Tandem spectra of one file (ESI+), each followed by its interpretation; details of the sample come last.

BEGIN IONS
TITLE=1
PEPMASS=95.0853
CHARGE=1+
53.0024 1
53.0388 6 C4H5+ (loss of C3H6)
53.9976 3
54.0340 3
55.0182 2
55.0545 21 C4H7+ (loss of C3H4)
65.0387 5 C5H5+ (loss of C2H6)
67.0543 69 C5H7+ (loss of C2H4)
68.0495 1
72.0278 2
81.0330 3
91.0536 2
93.0699 10
95.0854 100 C7H11+ precursor
END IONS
Ion formula C7H11+; adduct and structure open. Possibly formed in the source. RT = 553 s

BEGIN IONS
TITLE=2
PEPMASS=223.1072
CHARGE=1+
99.0440 3
103.0542 2
117.0696 4 C9H9+
131.0490 57 C9H7O+ (loss of C2H8N2O2)
137.0596 22 C8H9O2+ (loss of C3H6N2O)
145.0647 6 C10H9O+ (loss of CH6N2O2)
161.0595 5 C10H9O2+ (loss of CH6N2O)
163.0751 100 C10H11O2+ (loss of CH4N2O)
177.0899 5
177.1021 24 C10H13N2O+ (loss of CH2O2)
177.1385 1
205.0837 7
205.0973 13 C11H13N2O2+ (loss of H2O)
223.1072 24 C11H15N2O3+ precursor
END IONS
Likely formula C11H14N2O3 ([M+H]+, ion C11H15N2O3+). RT = 557 s

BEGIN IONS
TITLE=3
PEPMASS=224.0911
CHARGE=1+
60.0446 24 C2H6NO+
88.0392 31 C3H6NO2+
91.0540 51 C7H7+
106.0497 100 C3H8NO3+
135.0437 3
150.0918 2
153.0541 3
178.0845 6
178.1218 2
180.0393 3
206.0806 15 C11H12NO3+ (loss of H2O)
206.0994 2
206.1165 9
224.0906 12 C11H14NO4+ precursor
END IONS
Likely formula C11H13NO4 ([M+H]+, ion C11H14NO4+). Likely class: Carboxylic acids and derivatives. RT = 560 s.
Ranked candidates for C11H13NO4 [M+H]+: phenylacetylserine, O=C(Cc1ccccc1)NC(CO)C(=O)O, p=22%; something else, p=78%

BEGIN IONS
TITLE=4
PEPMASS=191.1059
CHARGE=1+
84.0807 7
114.0549 5
131.0853 80 C10H11+ (loss of C2H4O2)
133.1010 7 C10H13+ (loss of C2H2O2)
134.0963 8
145.0650 4 C10H9O+ (loss of C2H6O)
145.1009 29 C11H13+ (loss of CH2O2)
149.0957 4 C10H13O+ (loss of C2H2O)
163.0753 4 C10H11O2+ (loss of C2H4)
163.1105 6 C11H15O+ (loss of CO)
163.1222 8
173.0958 21 C12H13O+ (loss of H2O)
173.1317 8
191.1054 100 C12H15O2+ precursor
END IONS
Ion formula C12H15O2+; adduct and structure open. RT = 565 s

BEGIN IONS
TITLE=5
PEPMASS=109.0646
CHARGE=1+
53.0389 13 C4H5+ (loss of C3H4O)
55.0180 2
55.0544 3
65.0387 4 C5H5+ (loss of C2H4O)
66.0465 2
67.0543 37 C5H7+ (loss of C2H2O)
79.0541 59 C6H7+ (loss of CH2O)
81.0333 4 C5H5O+ (loss of C2H4)
81.0698 100 C6H9+ (loss of CO)
91.0541 9 C7H7+ (loss of H2O)
94.0411 8
95.0492 1
107.0490 6
109.0646 99 C7H9O+ precursor
END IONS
Ion formula C7H9O+; adduct and structure open. RT = 565 s

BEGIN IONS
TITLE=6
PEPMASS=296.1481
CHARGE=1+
60.0810 4 C3H10N+
85.0282 100 C4H5O2+
109.0645 1
133.0645 1
135.0438 27 C8H7O2+
144.1020 3
153.0544 48 C8H9O3+
156.0765 3
167.0134 1
237.0752 89 C12H13O5+ (loss of C3H9N)
237.1003 1
254.0449 1
278.1386 1
296.1486 61 C15H22NO5+ precursor
END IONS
Ion formula C15H22NO5+; adduct and structure open. RT = 568 s

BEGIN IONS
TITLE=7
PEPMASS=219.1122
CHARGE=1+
81.0696 2
91.0538 2
105.0698 4
107.0853 2
120.0806 100 C8H10N+ (loss of C4H5NO2)
145.1009 5 C11H13+ (loss of CH2N2O2)
146.0963 8 C10H12N+ (loss of C2H3NO2)
159.1165 7
173.1323 4
174.0911 7 C11H12NO+ (loss of CH3NO)
191.1178 19 C11H15N2O+ (loss of CO)
201.1265 4
201.1633 17
219.1115 38 C12H15N2O2+ precursor
END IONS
Ion formula C12H15N2O2+; adduct and structure open. Likely class: Carboxylic acids and derivatives. Possibly formed in the source. RT = 568 s

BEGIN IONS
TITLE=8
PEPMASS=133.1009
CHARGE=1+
55.0181 3
55.0545 3
72.9372 1
79.0544 7 C6H7+ (loss of C4H6)
87.0994 2
88.0212 4
91.0540 29 C7H7+ (loss of C3H6)
93.0696 2
103.0540 4 C8H7+ (loss of C2H6)
105.0332 3
105.0697 100 C8H9+ (loss of C2H4)
115.0539 2
131.0852 3
133.1010 97 C10H13+ precursor
END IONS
Ion formula C10H13+; adduct and structure open. RT = 568 s

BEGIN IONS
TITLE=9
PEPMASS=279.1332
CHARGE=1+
82.0650 18 C5H8N+
86.0963 21 C5H12N+
122.0599 35 C7H8NO+
128.0703 17 C6H10NO2+
134.0964 24 C9H12N+
146.0961 20 C10H12N+
148.1118 58 C10H14N+
175.1227 100 C11H15N2+
191.1179 30 C11H15N2O+ (loss of C3H4O3)
192.1016 27 C11H14NO2+ (loss of C3H5NO2)
219.1127 23 C12H15N2O2+ (loss of C2H4O2)
237.1227 39 C12H17N2O3+ (loss of C2H2O)
251.1389 15 C13H19N2O3+ (loss of CO)
279.1334 21 C14H19N2O4+ precursor
END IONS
Tentative composition C14H19N2O4+. RT = 569 s

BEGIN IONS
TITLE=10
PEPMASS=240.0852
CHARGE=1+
77.9779 4
126.0548 14 C6H8NO2+
141.9750 5
165.0544 49 C9H9O3+ (loss of C2H5NO2)
180.0644 8 C9H10NO3+ (loss of C2H4O2)
190.0498 33 C10H8NO3+ (loss of CH6O2)
194.0808 35 C10H12NO3+ (loss of CH2O2)
194.1174 14
208.0603 26 C10H10NO4+ (loss of CH4O)
222.0757 100 C11H12NO4+ (loss of H2O)
222.1118 15
240.0886 31 C11H14NO5+ precursor
END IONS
Likely formula C11H13NO5 ([M+H]+, ion C11H14NO5+). RT = 569 s.
Ranked candidates for C11H13NO5 [M+H]+: monocillinol B, C=C1OC2C=C(C(=O)OC)CC(O)C2NC1=O, p=28%; something else, p=72%

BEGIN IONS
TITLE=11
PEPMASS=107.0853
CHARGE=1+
51.0231 1
53.0389 16 C4H5+ (loss of C4H6)
55.0181 2
65.0387 4
67.0543 3
77.0385 2
79.0541 100 C6H7+ (loss of C2H4)
81.0333 2
91.0541 41 C7H7+ (loss of CH4)
92.0619 2
95.0490 25
105.0447 7
105.0698 14
107.0854 46 C8H11+ precursor
END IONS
Ion formula C8H11+; adduct and structure open. RT = 570 s

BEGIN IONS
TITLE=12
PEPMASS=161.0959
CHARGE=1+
55.0180 5 C3H3O+
91.0541 12 C7H7+ (loss of C4H6O)
105.0697 36 C8H9+ (loss of C3H4O)
115.0539 5 C9H7+ (loss of C2H6O)
117.0696 10 C9H9+ (loss of C2H4O)
119.0488 3 C8H7O+ (loss of C3H6)
119.0853 19 C9H11+ (loss of C2H2O)
128.0617 4 C10H8+•
133.0647 27 C9H9O+ (loss of C2H4)
133.0750 4
133.1010 23 C10H13+ (loss of CO)
137.9863 3
143.0854 12 C11H11+ (loss of H2O)
161.0957 100 C11H13O+ precursor
END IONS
Ion formula C11H13O+; adduct and structure open. RT = 570 s

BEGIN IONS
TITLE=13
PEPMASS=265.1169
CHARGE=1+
84.0442 12 C4H6NO+
91.0541 12 C7H7+ benzyl/tropylium
95.0854 4 C7H11+
129.0656 14 C5H9N2O2+
130.0497 100 C5H8NO3+
136.0755 15 C8H10NO+
137.0958 14 C9H13O+
147.0762 16 C5H11N2O3+
155.1063 10 C9H15O2+
163.0751 7 C10H11O2+
165.0908 10 C10H13O2+
183.1013 5 C10H15O3+ (loss of C3H2N2O)
201.1117 7
247.0977 14
END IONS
C13H16N2O4, seen as [M+H]+; assigned to Phenylacetylglutamine, NC(=O)CCC(NC(=O)Cc1ccccc1)C(=O)O. Likely class: Carboxylic acids and derivatives. RT = 570 s.
Ranked candidates for C13H16N2O4 [M+H]+: Phenylacetylglutamine, NC(=O)CCC(NC(=O)Cc1ccccc1)C(=O)O, p=91%; something else, p=9%

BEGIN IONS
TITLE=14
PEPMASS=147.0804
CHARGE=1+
84.0442 13
91.0541 66 C7H7+ (loss of C3H4O)
103.0541 3
105.0697 11 C8H9+ (loss of C2H2O)
107.0490 6 C7H7O+ (loss of C3H4)
117.0697 3 C9H9+ (loss of CH2O)
119.0489 79 C8H7O+ (loss of C2H4)
119.0853 30 C9H11+ (loss of CO)
123.9644 6
124.0147 8
129.0699 4 C10H9+ (loss of H2O)
130.0497 15
132.0570 4
147.0802 100 C10H11O+ precursor
END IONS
Ion formula C10H11O+; adduct and structure open. RT = 571 s

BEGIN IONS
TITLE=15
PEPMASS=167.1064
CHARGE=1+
79.0541 21 C6H7+ (loss of C4H8O2)
93.0697 39 C7H9+ (loss of C3H6O2)
107.0854 100 C8H11+ (loss of C2H4O2)
109.0647 25 C7H9O+ (loss of C3H6O)
121.0648 15 C8H9O+ (loss of C2H6O)
121.1010 94 C9H13+ (loss of CH2O2)
124.0508 25 C7H8O2+•
125.0596 88 C7H9O2+ (loss of C3H6)
125.0960 12 C8H13O+ (loss of C2H2O)
139.0753 72 C8H11O2+ (loss of C2H4)
139.1118 12 C9H15O+ (loss of CO)
149.0596 12
149.0959 66 C10H13O+ (loss of H2O)
167.1062 76 C10H15O2+ precursor
END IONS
Ion formula C10H15O2+; adduct and structure open. RT = 573 s

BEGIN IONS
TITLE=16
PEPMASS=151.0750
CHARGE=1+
67.0543 19 C5H7+ (loss of C4H4O2)
79.0541 14 C6H7+ (loss of C3H4O2)
81.0698 26 C6H9+ (loss of C3H2O2)
91.0541 28 C7H7+ (loss of C2H4O2)
93.0699 16 C7H9+ (loss of C2H2O2)
95.0854 41 C7H11+ (loss of C2O2)
105.0698 62 C8H9+ (loss of CH2O2)
107.0855 21 C8H11+ (loss of CO2)
109.0646 21 C7H9O+ (loss of C2H2O)
109.1010 23
123.0441 16 C7H7O2+ (loss of C2H4)
123.0803 54 C8H11O+ (loss of CO)
133.0647 27 C9H9O+ (loss of H2O)
151.0752 100 C9H11O2+ precursor
END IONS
Ion formula C9H11O2+; adduct and structure open. Possibly formed in the source. RT = 574 s

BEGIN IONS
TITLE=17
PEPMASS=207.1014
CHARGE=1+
119.0854 25 C9H11+ (loss of C3H4O3)
125.0597 31 C7H9O2+ (loss of C5H6O)
133.1009 15 C10H13+ (loss of C2H2O3)
147.0439 37 C9H7O2+ (loss of C3H8O)
147.0803 48 C10H11O+ (loss of C2H4O2)
147.1166 15
149.0960 20 C10H13O+ (loss of C2H2O2)
161.0958 52 C11H13O+ (loss of CH2O2)
165.0544 37 C9H9O3+ (loss of C3H6)
175.0387 20
179.0699 15 C10H11O3+ (loss of C2H4)
189.0906 59 C12H13O2+ (loss of H2O)
189.1266 17
207.0989 100 C12H15O3+ precursor
END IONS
Ion formula C12H15O3+; adduct and structure open. RT = 575 s

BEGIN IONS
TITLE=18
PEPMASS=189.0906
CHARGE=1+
91.0539 8 C7H7+ (loss of C5H6O2)
105.0696 7 C8H9+ (loss of C4H4O2)
107.0490 17 C7H7O+ (loss of C5H6O)
117.0697 10 C9H9+ (loss of C3H4O2)
119.0853 7 C9H11+ (loss of C3H2O2)
129.0695 7 C10H9+ (loss of C2H4O2)
133.1010 8 C10H13+ (loss of C2O2)
143.0854 28 C11H11+ (loss of CH2O2)
145.1008 15 C11H13+ (loss of CO2)
147.0802 14 C10H11O+ (loss of C2H2O)
161.0958 44 C11H13O+ (loss of CO)
171.0801 29 C12H11O+ (loss of H2O)
171.1166 7
189.0904 100 C12H13O2+ precursor
END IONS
Ion formula C12H13O2+; adduct and structure open. Possibly an in-source product of scan 17. RT = 575 s

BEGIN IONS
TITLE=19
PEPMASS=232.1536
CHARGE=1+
62.0602 14 C2H8NO+
72.0807 7 C4H10N+
85.0282 4
110.0596 5 C6H8NO+
148.0965 5 C6H14NO3+ (loss of C5H8O)
152.0706 17 C8H10NO2+ (loss of C3H12O2)
168.1383 3
174.1269 5
186.0903 3
196.1328 31 C11H18NO2+ (loss of 2 H2O)
214.0864 3
214.1226 5
214.1434 100 C11H20NO3+ (loss of H2O)
232.1533 7 C11H22NO4+ precursor
END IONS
Ion formula C11H22NO4+; adduct and structure open. RT = 575 s

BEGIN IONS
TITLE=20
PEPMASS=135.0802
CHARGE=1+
53.0389 2 C4H5+ (loss of C5H6O)
55.0181 12 C3H3O+ (loss of C6H8)
57.0336 3 C3H5O+ (loss of C6H6)
67.0542 2 C5H7+ (loss of C4H4O)
79.0541 26 C6H7+ (loss of C3H4O)
91.0540 9 C7H7+ (loss of C2H4O)
93.0697 24 C7H9+ (loss of C2H2O)
95.0489 2 C6H7O+ (loss of C3H4)
105.0697 3 C8H9+ (loss of CH2O)
107.0490 9 C7H7O+ (loss of C2H4)
107.0854 39 C8H11+ (loss of CO)
117.0696 10 C9H9+ (loss of H2O)
119.0854 2
135.0802 100 C9H11O+ precursor
END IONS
Ion formula C9H11O+; adduct and structure open. RT = 578 s

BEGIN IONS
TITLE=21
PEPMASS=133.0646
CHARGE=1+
53.0389 1
55.0182 2
79.0541 4 C6H7+ (loss of C3H2O)
87.0996 1
88.0214 1
91.0540 7 C7H7+ (loss of C2H2O)
95.0493 1
103.0541 3 C8H7+ (loss of CH2O)
105.0698 58 C8H9+ (loss of CO)
115.0541 2 C9H7+ (loss of H2O)
131.0856 1
133.0647 100 C9H9O+ precursor
END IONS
Ion formula C9H9O+; adduct and structure open. RT = 579 s

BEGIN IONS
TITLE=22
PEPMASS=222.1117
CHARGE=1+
91.0540 10 C7H7+
110.0599 19 C6H8NO+
119.0855 46 C9H11+
147.0803 100 C10H11O+ (loss of C2H5NO2)
148.0749 4 C9H10NO+ (loss of C3H6O2)
151.0752 4 C9H11O2+ (loss of C3H5NO)
152.0789 10
176.1059 17 C11H14NO+ (loss of CH2O2)
177.1276 5
181.0711 9
204.0642 15
204.1024 12 C12H14NO2+ (loss of H2O)
205.0708 5
222.1101 49 C12H16NO3+ precursor
END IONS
Likely formula C12H15NO3 ([M+H]+, ion C12H16NO3+). RT = 584 s

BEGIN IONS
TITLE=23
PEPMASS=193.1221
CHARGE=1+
91.0541 13 C7H7+
93.0698 9 C7H9+
105.0697 28 C8H9+ (loss of C4H8O2)
119.0854 23 C9H11+ (loss of C3H6O2)
133.0646 71 C9H9O+ (loss of C3H8O)
133.1010 70 C10H13+ (loss of C2H4O2)
147.0629 44
147.0800 33 C10H11O+ (loss of C2H6O)
147.1165 51 C11H15+ (loss of CH2O2)
157.1012 16 C12H13+ (loss of 2 H2O)
165.1278 10 C11H17O+ (loss of CO)
175.0747 16
175.1115 54 C12H15O+ (loss of H2O)
193.1216 100 C12H17O2+ precursor
END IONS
Ion formula C12H17O2+; adduct and structure open. RT = 585 s

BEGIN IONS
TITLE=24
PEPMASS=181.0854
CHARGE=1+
93.0697 27 C7H9+ (loss of C3H4O3)
107.0490 20 C7H7O+ (loss of C3H6O2)
107.0854 23 C8H11+ (loss of C2H2O3)
113.0708 42
121.0647 41 C8H9O+ (loss of C2H4O2)
121.1010 58
124.0506 31
135.0554 31
135.0804 99 C9H11O+ (loss of CH2O2)
137.1071 41
153.1383 67
163.0749 39 C10H11O2+ (loss of H2O)
163.1114 29
181.0858 100 C10H13O3+ precursor
END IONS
Ion formula C10H13O3+; adduct and structure open. RT = 585 s

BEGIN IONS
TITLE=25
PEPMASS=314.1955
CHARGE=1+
60.0810 9 C3H10N+
85.0282 25 C4H5O2+
86.0962 7 C5H12N+
107.0492 7 C7H7O+
111.0804 17 C7H11O+
125.0960 15 C8H13O+
130.0497 16 C5H8NO3+
153.0906 29 C9H13O2+
155.1262 7
177.0538 20
189.0909 12
208.0014 8
255.1218 9 C13H19O5+ (loss of C3H9N)
314.1948 100 C16H28NO5+ precursor
END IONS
acylcarnitine; CAR 9:2;O; C16H27NO5; [M+H]+. The places of the oxygens and of any double bond are not determined. RT = 590 s

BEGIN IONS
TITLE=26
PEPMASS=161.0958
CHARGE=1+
55.0180 3 C3H3O+
79.0542 7 C6H7+ (loss of C5H6O)
91.0542 16 C7H7+ (loss of C4H6O)
105.0697 28 C8H9+ (loss of C3H4O)
107.0489 2
115.0543 4 C9H7+ (loss of C2H6O)
117.0698 7 C9H9+ (loss of C2H4O)
119.0854 46 C9H11+ (loss of C2H2O)
128.0620 2
131.0855 3 C10H11+ (loss of CH2O)
133.0647 16 C9H9O+ (loss of C2H4)
133.1010 21 C10H13+ (loss of CO)
143.0854 10 C11H11+ (loss of H2O)
161.0958 100 C11H13O+ precursor
END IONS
Ion formula C11H13O+; adduct and structure open. RT = 591 s

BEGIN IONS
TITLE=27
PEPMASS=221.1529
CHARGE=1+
95.0855 18 C7H11+
105.0698 16 C8H9+
107.0853 18 C8H11+
119.0853 25 C9H11+
133.1011 25 C10H13+ (loss of C4H8O2)
147.1165 17 C11H15+ (loss of C3H6O2)
161.0961 18 C11H13O+ (loss of C3H8O)
161.1323 41 C12H17+ (loss of C2H4O2)
175.0744 21
175.1479 31 C13H19+ (loss of CH2O2)
203.0680 16
203.1052 18
203.1427 29 C14H19O+ (loss of H2O)
221.1526 100 C14H21O2+ precursor
END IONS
Ion formula C14H21O2+; adduct and structure open. RT = 594 s

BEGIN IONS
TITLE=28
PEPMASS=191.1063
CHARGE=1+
91.0541 4 C7H7+
95.0491 6 C6H7O+ (loss of C6H8O)
97.0647 5 C6H9O+ (loss of C6H6O)
107.0490 13 C7H7O+ (loss of C5H8O)
109.0646 4 C7H9O+ (loss of C5H6O)
131.0854 23 C10H11+ (loss of C2H4O2)
145.1010 26 C11H13+ (loss of CH2O2)
147.0802 5 C10H11O+ (loss of C2H4O)
149.0957 4 C10H13O+ (loss of C2H2O)
155.0853 5 C12H11+ (loss of 2 H2O)
163.0751 3 C10H11O2+ (loss of C2H4)
163.1115 17 C11H15O+ (loss of CO)
173.0959 36 C12H13O+ (loss of H2O)
191.1063 100 C12H15O2+ precursor
END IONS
Ion formula C12H15O2+; adduct and structure open. RT = 596 s.
Ranked candidates: CCC=Cc1oc(O)c2c1CCC=C2 as [M+H]+, p=9%; O=C1CC2CCC(=O)C2CC=CCCO1 as [M+H-H2O]+, p=5%; O=C(O)CCCCCCC1=CC=CC1=O as [M+H-H2O]+ (in silico), p=4%; something else, p=82%

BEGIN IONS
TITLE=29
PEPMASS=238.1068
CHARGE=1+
56.0497 11 C3H6N+
74.0600 36 C3H8NO+
91.0541 48 C7H7+ benzyl/tropylium
102.0549 64 C4H8NO2+
117.0699 2
120.0654 100 C4H10NO3+
125.0233 2
135.0801 4
163.0751 13
174.0909 3 C11H12NO+ (loss of CH2O2 + H2O)
192.1013 11 C11H14NO2+ (loss of CH2O2)
210.1121 2
220.0965 19 C12H14NO3+ (loss of H2O)
238.1075 21 C12H16NO4+ precursor
END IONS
C12H15NO4, [M+H]+, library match (level 2). SMILES CC(O)C(NC(=O)Cc1ccccc1)C(=O)O. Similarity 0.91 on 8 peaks. RT = 597 s

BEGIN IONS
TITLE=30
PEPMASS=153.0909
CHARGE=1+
79.0541 52 C6H7+ (loss of C3H6O2)
81.0697 27 C6H9+ (loss of C3H4O2)
83.0602 51
93.0697 65 C7H9+ (loss of C2H4O2)
107.0489 23 C7H7O+ (loss of C2H6O)
107.0854 83 C8H11+ (loss of CH2O2)
109.1011 35 C8H13+ (loss of CO2)
111.0439 36 C6H7O2+ (loss of C3H6)
111.0802 35 C7H11O+ (loss of C2H2O)
125.0596 35 C7H9O2+ (loss of C2H4)
135.0804 59 C9H11O+ (loss of H2O)
135.1165 26
138.0789 19
153.0903 100 C9H13O2+ precursor
END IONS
Ion formula C9H13O2+; adduct and structure open. RT = 598 s

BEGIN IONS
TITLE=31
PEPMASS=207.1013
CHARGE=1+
105.0695 8 C8H9+
119.0854 12 C9H11+ (loss of C3H4O3)
133.1011 11 C10H13+ (loss of C2H2O3)
147.0802 38 C10H11O+ (loss of C2H4O2)
147.1166 19
161.0586 7 C10H9O2+ (loss of C2H6O)
161.0700 19
161.0959 33 C11H13O+ (loss of CH2O2)
161.1320 13
175.0750 13 C11H11O2+ (loss of CH4O)
179.1061 12 C11H15O2+ (loss of CO)
189.0908 28 C12H13O2+ (loss of H2O)
189.1273 16
207.0999 100 C12H15O3+ precursor
END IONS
Ion formula C12H15O3+; adduct and structure open. Possibly formed in the source. RT = 600 s

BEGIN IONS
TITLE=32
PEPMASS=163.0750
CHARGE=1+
55.0181 6 C3H3O+
79.0541 12 C6H7+ (loss of C4H4O2)
83.0126 7 C4H3O2+ (loss of C6H8)
91.0540 7 C7H7+ (loss of C3H4O2)
93.0697 6 C7H9+ (loss of C3H2O2)
105.0697 5 C8H9+ (loss of C2H2O2)
107.0490 4 C7H7O+ (loss of C3H4O)
107.0853 35 C8H11+ (loss of C2O2)
109.0646 2
117.0696 11 C9H9+ (loss of CH2O2)
119.0852 2
135.0802 69 C9H11O+ (loss of CO)
145.0647 3
163.0750 100 C10H11O2+ precursor
END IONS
Ion formula C10H11O2+; adduct and structure open. RT = 601 s

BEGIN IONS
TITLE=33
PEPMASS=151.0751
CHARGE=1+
55.0181 11 C3H3O+ (loss of C6H8O)
67.0543 9 C5H7+ (loss of C4H4O2)
79.0542 14 C6H7+ (loss of C3H4O2)
81.0698 21 C6H9+ (loss of C3H2O2)
91.0541 27 C7H7+ (loss of C2H4O2)
93.0697 7 C7H9+ (loss of C2H2O2)
95.0854 17 C7H11+ (loss of C2O2)
105.0698 100 C8H9+ (loss of CH2O2)
107.0854 8 C8H11+ (loss of CO2)
109.0647 47 C7H9O+ (loss of C2H2O)
123.0803 19 C8H11O+ (loss of CO)
133.0646 25 C9H9O+ (loss of H2O)
133.1009 11
151.0751 70 C9H11O2+ precursor
END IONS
Ion formula C9H11O2+; adduct and structure open. RT = 601 s

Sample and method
Organism or sample type: Homo sapiens
This injection: material: urine; treatment: smokers; method: LC-MS/MS positive, data-dependent MS2 setting IE2
Dataset: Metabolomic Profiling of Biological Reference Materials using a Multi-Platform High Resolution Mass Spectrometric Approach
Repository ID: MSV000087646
